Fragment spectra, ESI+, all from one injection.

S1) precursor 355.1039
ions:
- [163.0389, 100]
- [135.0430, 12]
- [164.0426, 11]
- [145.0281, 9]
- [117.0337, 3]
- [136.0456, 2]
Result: Neutral formula C16H18O9 ([M+H]+); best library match Chlorogenic Acid, SMILES O=C(C=Cc1ccc(O)c(O)c1)OC1CC(O)(C(=O)O)CC(O)C1O. Alternative with the same formula: Cryptochlorogenic acid (O=C(C=Cc1ccc(O)c(O)c1)OC1C(O)CC(O)(C(=O)O)CC1O). Elutes at 1.9 min.
Fragment ions: 117.0337: C8H5O+; 135.0430: C8H7O2+; 145.0281: C9H5O2+; 163.0389: C9H7O3+

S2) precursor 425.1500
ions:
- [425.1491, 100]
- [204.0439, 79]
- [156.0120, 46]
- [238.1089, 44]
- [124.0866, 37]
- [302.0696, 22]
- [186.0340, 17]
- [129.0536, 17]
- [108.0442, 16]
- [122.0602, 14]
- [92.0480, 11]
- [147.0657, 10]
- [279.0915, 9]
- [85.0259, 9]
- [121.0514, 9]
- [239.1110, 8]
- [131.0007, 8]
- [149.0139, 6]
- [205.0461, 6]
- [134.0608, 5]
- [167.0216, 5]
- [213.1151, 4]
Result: Ion C18H25N4O6S+, likely [M+H]+ of C18H24N4O6S; structure open. Likely class: Benzene and substituted derivatives. Elutes at 2.5 min.
Structure candidates for C18H24N4O6S [M+H]+, most likely first: Cc1cc(C)nc(NS(=O)(=O)c2ccc(NC3OC(C)C(O)C(O)C3O)cc2)n1 (in silico) 22%; something else 78%
Fragment ions: 108.0442: C6H6NO+; 121.0514: C7H7NO+•; 122.0602: C7H8NO+; 124.0866: C6H10N3+; 129.0536: C6H9O3+; 147.0657: C7H7N4+; 213.1151: C9H17N4S+; 279.0915: C14H17NO3S+•; 302.0696: C15H14N2O3S+•; 425.1491: C18H25N4O6S+ precursor

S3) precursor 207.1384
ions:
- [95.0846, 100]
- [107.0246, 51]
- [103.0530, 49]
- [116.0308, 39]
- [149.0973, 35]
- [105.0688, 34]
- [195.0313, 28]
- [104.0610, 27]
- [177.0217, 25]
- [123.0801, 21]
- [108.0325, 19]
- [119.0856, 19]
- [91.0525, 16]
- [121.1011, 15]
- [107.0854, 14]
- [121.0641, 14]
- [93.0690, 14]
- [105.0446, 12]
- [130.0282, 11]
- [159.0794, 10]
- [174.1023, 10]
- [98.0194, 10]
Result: The ion is C13H19O2+. Elutes at 2.7 min.
Structure candidates for C13H18O2 [M+H]+, most likely first: CC1=CCC2(O1)C(C)=CC(=O)CC2(C)C 11%; 4-Oxo-b-ionone, CC(=O)C=CC1=C(C)C(=O)CCC1(C)C 4%; something else 85%
Fragment ions: 93.0690: C7H9+; 95.0846: C7H11+; 103.0530: C8H7+; 104.0610: C8H8+•; 105.0688: C8H9+; 107.0854: C8H11+; 119.0856: C9H11+ loss of C4H8O2; 121.0641: C8H9O+ loss of C5H10O; 121.1011: C9H13+ loss of C4H6O2; 123.0801: C8H11O+ loss of C5H8O; 159.0794: C11H11O+ loss of C2H8O

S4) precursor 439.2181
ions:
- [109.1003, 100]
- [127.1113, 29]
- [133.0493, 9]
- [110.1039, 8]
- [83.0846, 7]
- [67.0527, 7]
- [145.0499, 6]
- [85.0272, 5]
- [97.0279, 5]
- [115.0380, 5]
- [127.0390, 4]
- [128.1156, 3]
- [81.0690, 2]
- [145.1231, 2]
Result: Ion C19H35O11+, likely [M+H]+ of C19H34O11; structure open. Likely class: Fatty Acyls. Elutes at 2.9 min.
Fragment ions: 83.0846: C6H11+; 85.0272: C4H5O2+; 97.0279: C5H5O2+; 109.1003: C8H13+; 115.0380: C5H7O3+; 127.0390: C6H7O3+; 127.1113: C8H15O+; 133.0493: C5H9O4+; 145.0499: C6H9O4+

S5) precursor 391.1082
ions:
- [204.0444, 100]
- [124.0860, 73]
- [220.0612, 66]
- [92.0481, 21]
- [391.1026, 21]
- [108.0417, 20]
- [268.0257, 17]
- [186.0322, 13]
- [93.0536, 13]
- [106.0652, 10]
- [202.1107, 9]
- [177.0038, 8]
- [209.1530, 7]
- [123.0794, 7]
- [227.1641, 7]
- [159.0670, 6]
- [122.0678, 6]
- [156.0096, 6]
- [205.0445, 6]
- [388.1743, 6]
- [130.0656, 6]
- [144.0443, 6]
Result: Ion C17H19N4O5S+, likely [M+H]+ of C17H18N4O5S; structure open. Likely class: Benzene and substituted derivatives. Elutes at 3.3 min.
Fragment ions: 93.0536: C3H9O3+; 106.0652: C7H8N+; 123.0794: C8H11O+; 124.0860: C6H10N3+; 144.0443: C9H6NO+; 268.0257: C11H10NO5S+; 391.1026: C17H19N4O5S+ precursor

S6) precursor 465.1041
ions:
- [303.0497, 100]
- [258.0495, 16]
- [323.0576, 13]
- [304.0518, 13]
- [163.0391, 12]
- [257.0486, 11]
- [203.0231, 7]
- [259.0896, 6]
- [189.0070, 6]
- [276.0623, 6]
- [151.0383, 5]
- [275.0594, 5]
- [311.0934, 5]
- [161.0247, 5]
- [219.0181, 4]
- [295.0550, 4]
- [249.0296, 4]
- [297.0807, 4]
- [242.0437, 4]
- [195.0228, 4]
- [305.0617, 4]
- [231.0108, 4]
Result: The ion is C21H21O12+. Likely class: Flavonoids. Elutes at 3.3 min.
Fragment ions: 151.0383: C8H7O3+; 163.0391: C9H7O3+; 257.0486: C7H13O10+; 303.0497: C15H11O7+

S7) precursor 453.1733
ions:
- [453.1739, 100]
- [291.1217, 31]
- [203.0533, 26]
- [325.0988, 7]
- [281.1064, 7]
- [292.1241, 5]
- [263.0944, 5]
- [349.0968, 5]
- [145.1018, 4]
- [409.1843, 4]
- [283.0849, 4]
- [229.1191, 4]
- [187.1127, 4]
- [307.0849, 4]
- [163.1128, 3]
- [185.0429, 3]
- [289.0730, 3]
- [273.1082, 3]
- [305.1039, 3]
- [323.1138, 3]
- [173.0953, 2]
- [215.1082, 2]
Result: Ion C20H30NaO10+, likely [M+Na]+ of C20H30O10; structure open. Elutes at 3.6 min.
Fragment ions: 173.0953: C12H13O+; 185.0429: C8H9O5+; 203.0533: C8H11O6+; 229.1191: C13H18NaO2+; 273.1082: C14H18NaO4+; 291.1217: C16H19O5+; 453.1739: C20H30NaO10+ precursor

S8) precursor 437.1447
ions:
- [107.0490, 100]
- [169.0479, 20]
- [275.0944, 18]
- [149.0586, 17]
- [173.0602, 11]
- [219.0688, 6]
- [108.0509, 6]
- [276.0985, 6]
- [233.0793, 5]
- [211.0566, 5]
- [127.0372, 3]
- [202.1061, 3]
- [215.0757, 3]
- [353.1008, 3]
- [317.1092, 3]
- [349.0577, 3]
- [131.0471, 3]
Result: Putatively Phloridzin (C21H24O10, [M+H]+): O=C(CCc1ccc(O)cc1)c1c(O)cc(O)cc1OC1OC(CO)C(O)C(O)C1O Ambiguous: Trilobatin (O=C(CCc1ccc(O)cc1)c1c(O)cc(OC2OC(CO)C(O)C(O)C2O)cc1O) fits too. Class: Phenylpropanoids and polyketides / Flavonoids. Elutes at 3.7 min.
Fragment ions: 107.0490: C7H7O+; 149.0586: C9H9O2+; 169.0479: C8H9O4+; 215.0757: C6H15O8+; 233.0793: C13H13O4+; 353.1008: C20H17O6+ loss of CH8O4

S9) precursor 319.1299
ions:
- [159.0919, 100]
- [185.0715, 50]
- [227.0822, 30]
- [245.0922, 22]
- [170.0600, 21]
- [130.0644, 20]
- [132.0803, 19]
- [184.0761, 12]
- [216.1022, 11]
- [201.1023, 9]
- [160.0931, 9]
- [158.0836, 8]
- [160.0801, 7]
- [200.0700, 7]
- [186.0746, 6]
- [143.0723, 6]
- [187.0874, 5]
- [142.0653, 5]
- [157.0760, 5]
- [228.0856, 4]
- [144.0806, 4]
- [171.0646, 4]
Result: Ion C16H19N2O5+, likely [M+H]+ of C16H18N2O5; structure open. Likely class: Carboxylic acids and derivatives. Elutes at 4.2 min.
Structure candidates for C16H18N2O5 [M+H]+, most likely first: CCOC(=O)C(Cc1c[nH]c2ccccc12)NC(=O)CC(=O)O (in silico) 19%; something else 81%
Fragment ions: 130.0644: C9H8N+; 132.0803: C9H10N+; 142.0653: C10H8N+; 157.0760: C10H9N2+; 159.0919: C10H11N2+; 170.0600: C11H8NO+; 200.0700: C12H10NO2+; 201.1023: C12H13N2O+

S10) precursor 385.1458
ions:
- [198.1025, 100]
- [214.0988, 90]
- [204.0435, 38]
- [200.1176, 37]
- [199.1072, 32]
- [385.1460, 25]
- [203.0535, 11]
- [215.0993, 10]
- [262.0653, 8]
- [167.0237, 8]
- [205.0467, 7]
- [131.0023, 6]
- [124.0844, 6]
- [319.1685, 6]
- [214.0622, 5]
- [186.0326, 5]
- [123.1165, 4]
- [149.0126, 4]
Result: Ion C18H21N6O2S+, likely [M+H]+ of C18H20N6O2S; structure open. Likely class: Benzene and substituted derivatives. Elutes at 4.4 min.
Structure candidates for C18H20N6O2S [M+H]+, most likely first: Cc1cc(C)nc(Nc2ccc(S(=O)(=O)Nc3nc(C)cc(C)n3)cc2)n1 (in silico) 23%; something else 77%
Fragment ions: 123.1165: C9H15+; 198.1025: C12H12N3+; 200.1176: C12H14N3+; 385.1460: C18H21N6O2S+ precursor

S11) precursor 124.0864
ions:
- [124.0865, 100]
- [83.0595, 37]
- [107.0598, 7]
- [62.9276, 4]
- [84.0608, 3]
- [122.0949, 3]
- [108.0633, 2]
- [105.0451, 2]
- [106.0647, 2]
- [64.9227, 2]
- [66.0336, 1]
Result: The ion is C6H10N3+. Likely class: Diazines. Elutes at 12.1 min.
Fragment ions: 83.0595: C4H7N2+ loss of C2H3N; 107.0598: C6H7N2+ loss of NH3; 124.0865: C6H10N3+ precursor

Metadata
Source given for the study: food metagenome
MS platform: maXis
Study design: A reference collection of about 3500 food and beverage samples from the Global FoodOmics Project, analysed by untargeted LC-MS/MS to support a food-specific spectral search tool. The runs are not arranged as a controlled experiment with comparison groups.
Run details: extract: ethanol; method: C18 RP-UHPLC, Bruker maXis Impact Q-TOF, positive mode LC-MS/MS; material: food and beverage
Project: Global Foodomics dataset 3500
